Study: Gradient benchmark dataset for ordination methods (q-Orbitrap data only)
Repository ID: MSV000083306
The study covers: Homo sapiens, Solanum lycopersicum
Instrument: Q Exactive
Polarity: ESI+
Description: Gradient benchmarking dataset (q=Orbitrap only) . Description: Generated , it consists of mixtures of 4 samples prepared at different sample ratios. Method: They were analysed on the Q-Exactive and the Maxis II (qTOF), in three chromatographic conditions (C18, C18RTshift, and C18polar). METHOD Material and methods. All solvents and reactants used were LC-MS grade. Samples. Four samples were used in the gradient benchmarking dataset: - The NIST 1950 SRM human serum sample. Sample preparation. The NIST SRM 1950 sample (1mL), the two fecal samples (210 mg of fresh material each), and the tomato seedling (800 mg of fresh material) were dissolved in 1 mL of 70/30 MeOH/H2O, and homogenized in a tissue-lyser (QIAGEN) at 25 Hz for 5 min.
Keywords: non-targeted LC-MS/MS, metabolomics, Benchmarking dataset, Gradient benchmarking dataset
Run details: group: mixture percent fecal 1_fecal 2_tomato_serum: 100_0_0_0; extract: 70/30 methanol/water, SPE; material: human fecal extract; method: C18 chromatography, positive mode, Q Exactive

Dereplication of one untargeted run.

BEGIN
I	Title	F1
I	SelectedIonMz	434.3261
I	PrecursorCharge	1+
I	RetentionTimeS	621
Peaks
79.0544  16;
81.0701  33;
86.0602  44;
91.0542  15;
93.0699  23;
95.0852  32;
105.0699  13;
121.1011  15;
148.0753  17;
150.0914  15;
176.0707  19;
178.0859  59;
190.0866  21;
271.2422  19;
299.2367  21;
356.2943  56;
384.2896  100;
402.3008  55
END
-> Ion formula C26H44NO4+; adduct and structure open.
Peak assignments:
402.3008 = C25H40NO3+
384.2896 = C25H38NO2+
356.2943 = C24H38NO+
299.2367 = C21H31O+
271.2422 = C20H31+
190.0866 = C11H12NO2+
178.0859 = C10H12NO2+
176.0707 = C10H10NO2+
150.0914 = C9H12NO+
148.0753 = C9H10NO+
105.0699 = C8H9+
95.0852 = C7H11+
93.0699 = C7H9+
91.0542 = C7H7+
86.0602 = C4H8NO+
81.0701 = C6H9+
79.0544 = C6H7+

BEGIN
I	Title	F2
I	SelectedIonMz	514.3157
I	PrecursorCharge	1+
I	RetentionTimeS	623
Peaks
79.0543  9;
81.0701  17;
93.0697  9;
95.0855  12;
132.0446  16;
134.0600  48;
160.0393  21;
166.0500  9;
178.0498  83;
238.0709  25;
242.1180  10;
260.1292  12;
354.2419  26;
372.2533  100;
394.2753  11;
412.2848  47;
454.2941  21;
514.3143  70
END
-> Ion formula C30H44NO6+; adduct and structure open.
Peak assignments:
514.3143 = C30H44NO6+ precursor
454.2941 = C28H40NO4+
412.2848 = C26H38NO3+
394.2753 = C26H36NO2+
372.2533 = C23H34NO3+
354.2419 = C23H32NO2+
242.1180 = C15H16NO2+
238.0709 = C11H12NO5+
178.0498 = C9H8NO3+
166.0500 = C8H8NO3+
160.0393 = C9H6NO2+
134.0600 = C8H8NO+
132.0446 = C8H6NO+
95.0855 = C7H11+
93.0697 = C7H9+
81.0701 = C6H9+
79.0543 = C6H7+

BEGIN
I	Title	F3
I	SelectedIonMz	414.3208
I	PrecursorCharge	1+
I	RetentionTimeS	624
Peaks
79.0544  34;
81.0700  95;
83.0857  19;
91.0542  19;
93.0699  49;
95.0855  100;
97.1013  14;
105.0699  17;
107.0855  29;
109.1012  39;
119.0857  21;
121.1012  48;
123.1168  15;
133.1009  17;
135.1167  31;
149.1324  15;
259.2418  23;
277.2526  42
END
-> Likely formula C23H40O5 ([M+NH4]+, ion C23H44NO5+).
Peak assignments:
277.2526 = C19H33O+
149.1324 = C11H17+
119.0857 = C9H11+
109.1012 = C8H13+
107.0855 = C8H11+
105.0699 = C8H9+
97.1013 = C7H13+
95.0855 = C7H11+
93.0699 = C7H9+
91.0542 = C7H7+
83.0857 = C6H11+
81.0700 = C6H9+
79.0544 = C6H7+

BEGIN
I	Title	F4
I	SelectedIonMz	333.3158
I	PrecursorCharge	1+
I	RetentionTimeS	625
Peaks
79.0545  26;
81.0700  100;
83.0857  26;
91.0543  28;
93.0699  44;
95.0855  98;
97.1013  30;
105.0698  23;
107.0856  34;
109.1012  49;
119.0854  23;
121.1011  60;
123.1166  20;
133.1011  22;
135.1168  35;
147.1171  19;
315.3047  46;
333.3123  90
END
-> Ion formula C23H41O+; adduct and structure open.
Peak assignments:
333.3123 = C23H41O+ precursor
315.3047 = C23H39+
147.1171 = C11H15+
119.0854 = C9H11+
109.1012 = C8H13+
107.0856 = C8H11+
105.0698 = C8H9+
97.1013 = C7H13+
95.0855 = C7H11+
93.0699 = C7H9+
91.0543 = C7H7+
83.0857 = C6H11+
81.0700 = C6H9+
79.0545 = C6H7+

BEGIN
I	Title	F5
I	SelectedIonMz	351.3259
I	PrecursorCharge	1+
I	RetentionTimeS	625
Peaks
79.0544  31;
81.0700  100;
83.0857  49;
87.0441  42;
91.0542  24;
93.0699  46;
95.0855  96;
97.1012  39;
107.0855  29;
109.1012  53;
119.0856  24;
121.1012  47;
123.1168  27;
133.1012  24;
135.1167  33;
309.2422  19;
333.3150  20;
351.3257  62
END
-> Ion formula C23H43O2+; adduct and structure open.
Peak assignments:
351.3257 = C23H43O2+ precursor
333.3150 = C23H41O+
119.0856 = C9H11+
109.1012 = C8H13+
107.0855 = C8H11+
97.1012 = C7H13+
95.0855 = C7H11+
93.0699 = C7H9+
91.0542 = C7H7+
87.0441 = C4H7O2+
83.0857 = C6H11+
81.0700 = C6H9+
79.0544 = C6H7+

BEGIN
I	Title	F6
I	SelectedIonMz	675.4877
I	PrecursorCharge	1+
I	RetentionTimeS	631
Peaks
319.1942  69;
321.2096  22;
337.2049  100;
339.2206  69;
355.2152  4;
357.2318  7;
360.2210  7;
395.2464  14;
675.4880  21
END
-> Unassigned.

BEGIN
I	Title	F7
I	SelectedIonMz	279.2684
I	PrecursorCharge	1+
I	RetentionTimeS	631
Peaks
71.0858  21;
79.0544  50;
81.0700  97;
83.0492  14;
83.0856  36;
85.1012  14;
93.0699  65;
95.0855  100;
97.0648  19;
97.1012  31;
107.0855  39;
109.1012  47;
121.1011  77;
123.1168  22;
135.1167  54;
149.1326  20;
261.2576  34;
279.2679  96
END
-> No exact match. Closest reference: FA 18:1 ([M+H-H2O]+ 265.2526), shifted by +14.0157 (+CH2). Ion formula C19H35O+. Reads as one more CH2 (methylated form or homolog).
Peak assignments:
279.2679 = C19H35O+ precursor
261.2576 = C19H33+
149.1326 = C11H17+
109.1012 = C8H13+
107.0855 = C8H11+
97.1012 = C7H13+
97.0648 = C6H9O+
95.0855 = C7H11+
93.0699 = C7H9+
85.1012 = C6H13+
83.0856 = C6H11+
83.0492 = C5H7O+
81.0700 = C6H9+
79.0544 = C6H7+
71.0858 = C5H11+

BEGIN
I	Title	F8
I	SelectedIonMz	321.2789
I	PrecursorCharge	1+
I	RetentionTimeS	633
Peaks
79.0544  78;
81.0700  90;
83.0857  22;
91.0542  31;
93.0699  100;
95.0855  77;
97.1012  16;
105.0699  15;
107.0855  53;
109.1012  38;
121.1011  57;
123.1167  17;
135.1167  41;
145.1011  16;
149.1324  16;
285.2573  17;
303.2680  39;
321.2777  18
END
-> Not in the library, but it fragments like FA 18:4 ethyl ester offset by +16.0313 = +CH4. Likely C21H36O2, observed as [M+H]+. Treat the relationship as a lead only.
Peak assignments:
321.2777 = C21H37O2+ precursor
149.1324 = C11H17+
145.1011 = C11H13+
109.1012 = C8H13+
107.0855 = C8H11+
105.0699 = C8H9+
97.1012 = C7H13+
95.0855 = C7H11+
93.0699 = C7H9+
91.0542 = C7H7+
83.0857 = C6H11+
81.0700 = C6H9+
79.0544 = C6H7+

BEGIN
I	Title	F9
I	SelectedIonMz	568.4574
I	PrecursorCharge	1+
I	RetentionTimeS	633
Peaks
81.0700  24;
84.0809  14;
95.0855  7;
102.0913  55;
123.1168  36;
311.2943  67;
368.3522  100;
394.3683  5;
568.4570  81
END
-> Ion formula C33H62NO6+; adduct and structure open. Likely class: Fatty Acyls.
Peak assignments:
568.4570 = C33H62NO6+ precursor
394.3683 = C25H48NO2+
368.3522 = C23H46NO2+
311.2943 = C20H39O2+
102.0913 = C5H12NO+
95.0855 = C7H11+
84.0809 = C5H10N+
81.0700 = C6H9+

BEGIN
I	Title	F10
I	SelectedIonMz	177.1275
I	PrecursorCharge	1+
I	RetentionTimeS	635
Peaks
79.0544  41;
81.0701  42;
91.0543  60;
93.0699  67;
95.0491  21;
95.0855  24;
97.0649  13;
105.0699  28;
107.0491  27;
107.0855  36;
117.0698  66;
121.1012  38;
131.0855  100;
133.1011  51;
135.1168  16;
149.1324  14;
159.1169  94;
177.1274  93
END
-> Ion formula C12H17O+; adduct and structure open.
Peak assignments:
177.1274 = C12H17O+ precursor
159.1169 = C12H15+
149.1324 = C11H17+
131.0855 = C10H11+
117.0698 = C9H9+
107.0855 = C8H11+
107.0491 = C7H7O+
105.0699 = C8H9+
97.0649 = C6H9O+
95.0855 = C7H11+
95.0491 = C6H7O+
93.0699 = C7H9+
91.0543 = C7H7+
81.0701 = C6H9+
79.0544 = C6H7+

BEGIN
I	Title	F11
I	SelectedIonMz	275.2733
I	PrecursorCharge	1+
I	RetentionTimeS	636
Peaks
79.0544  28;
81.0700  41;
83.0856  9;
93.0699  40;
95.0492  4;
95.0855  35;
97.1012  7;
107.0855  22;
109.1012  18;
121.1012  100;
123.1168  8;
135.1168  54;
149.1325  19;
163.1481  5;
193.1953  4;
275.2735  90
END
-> Ion formula C20H35+; adduct and structure open.
Peak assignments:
275.2735 = C20H35+ precursor
193.1953 = C14H25+
163.1481 = C12H19+
149.1325 = C11H17+
109.1012 = C8H13+
107.0855 = C8H11+
97.1012 = C7H13+
95.0855 = C7H11+
93.0699 = C7H9+
83.0856 = C6H11+
81.0700 = C6H9+
79.0544 = C6H7+

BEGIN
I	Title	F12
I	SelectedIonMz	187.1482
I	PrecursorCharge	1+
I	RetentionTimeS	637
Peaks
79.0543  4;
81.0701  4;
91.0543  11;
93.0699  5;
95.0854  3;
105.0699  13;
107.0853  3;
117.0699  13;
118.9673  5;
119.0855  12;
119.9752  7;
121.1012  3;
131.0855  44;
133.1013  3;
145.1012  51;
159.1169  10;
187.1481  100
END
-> Ion formula C14H19+; adduct and structure open.
Peak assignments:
187.1481 = C14H19+ precursor
159.1169 = C12H15+
145.1012 = C11H13+
131.0855 = C10H11+
119.0855 = C9H11+
117.0699 = C9H9+
107.0853 = C8H11+
105.0699 = C8H9+
95.0854 = C7H11+
93.0699 = C7H9+
91.0543 = C7H7+
81.0701 = C6H9+
79.0543 = C6H7+
